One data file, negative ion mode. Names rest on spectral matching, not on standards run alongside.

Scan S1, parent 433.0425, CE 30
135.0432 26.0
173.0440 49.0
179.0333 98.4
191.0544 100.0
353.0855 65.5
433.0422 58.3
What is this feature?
Ion C16H17O12S-, likely [M-H]- of C16H18O12S; structure open. Likely class: Organooxygen compounds. RT 0.3 min.
Peak formulas, by exact mass: 173.0440 = C7H9O5-; 179.0333 = C9H7O4-; 191.0544 = C7H11O6-; 353.0855 = C16H17O9- (SO3 lost); 433.0422 = C16H17O12S- (precursor)

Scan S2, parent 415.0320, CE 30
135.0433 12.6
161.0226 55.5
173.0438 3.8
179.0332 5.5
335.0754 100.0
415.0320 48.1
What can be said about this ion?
Ion formula probably C16H15O11S-. RT 0.4 min.
Peak formulas, by exact mass: 135.0433 = C8H7O2-; 161.0226 = C9H5O3-; 179.0332 = C9H7O4-; 335.0754 = C16H15O8- (SO3 lost); 415.0320 = C16H15O11S- (precursor)
Ranked candidates for C16H16O11S [M-H]-: O=C(C=Cc1ccc(O)c(O)c1)OC1CC(C(=O)O)=CC(O)C1OS(=O)(=O)O (0.27); none of these (0.73)

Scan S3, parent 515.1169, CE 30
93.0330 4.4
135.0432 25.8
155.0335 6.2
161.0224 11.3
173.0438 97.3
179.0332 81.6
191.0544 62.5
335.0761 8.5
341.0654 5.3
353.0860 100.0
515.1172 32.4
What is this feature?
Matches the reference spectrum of 3,4-di-O-caffeoylquinic acid. Formula C25H24O12, ion [M-H]-, structure O=C(C=Cc1ccc(O)c(O)c1)OC1CC(O)(C(=O)O)CC(O)C1OC(=O)C=Cc1ccc(O)c(O)c1. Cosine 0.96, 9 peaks. RT 0.4 min.
Peak formulas, by exact mass: 155.0335 = C7H7O4-; 161.0224 = C9H5O3- from *C(=O)C=Cc1ccc(O)c(O)c1; 173.0438 = C7H9O5-; 179.0332 = C9H7O4- caffeate; 191.0544 = C7H11O6- quinate; 335.0761 = C16H15O8-; 353.0860 = C16H17O9-; 515.1172 = C25H23O12- (precursor)

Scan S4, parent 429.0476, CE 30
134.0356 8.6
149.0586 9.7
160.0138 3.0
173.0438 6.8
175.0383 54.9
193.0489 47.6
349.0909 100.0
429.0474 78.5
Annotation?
Ion C17H17O11S-, likely [M-H]- of C17H18O11S; structure open. RT 0.4 min.
Peak formulas, by exact mass: 173.0438 = C7H9O5-; 175.0383 = C10H7O3-; 193.0489 = C10H9O4-; 349.0909 = C17H17O8- (SO3 lost); 429.0474 = C17H17O11S- (precursor)
Ranked candidates for C17H18O11S [M-H]-: COc1cc(C=CC(=O)OC2CC3(O)CC(OC3=O)C2O)ccc1OS(=O)(=O)O (in silico) (0.13); COc1cc(C=CC(=O)OC2C(O)CC3(O)CC2OC3=O)ccc1OS(=O)(=O)O (in silico) (0.04); COc1cc(C=CC(=O)OC2CC(C(=O)O)=CC(O)C2OS(=O)(=O)O)ccc1O (in silico) (0.03); none of these (0.80)

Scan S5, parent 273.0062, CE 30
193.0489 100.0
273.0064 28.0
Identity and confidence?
Ion C10H9O7S-, likely [M-H]- of C10H10O7S; structure open. RT 0.4 min.
Peak formulas, by exact mass: 193.0489 = C10H9O4- (SO3 lost); 273.0064 = C10H9O7S- (precursor)

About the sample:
Sample origin: Homo sapiens
Instrument: Thermo Q Exactive Plus Orbitrap
Preparation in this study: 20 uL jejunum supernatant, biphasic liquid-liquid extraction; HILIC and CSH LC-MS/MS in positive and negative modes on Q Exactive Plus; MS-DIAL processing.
Method: CSH, negative mode
Material: jejunum lumen supernatant
Time: time point 15
Run details: factor: Time point 15
Title: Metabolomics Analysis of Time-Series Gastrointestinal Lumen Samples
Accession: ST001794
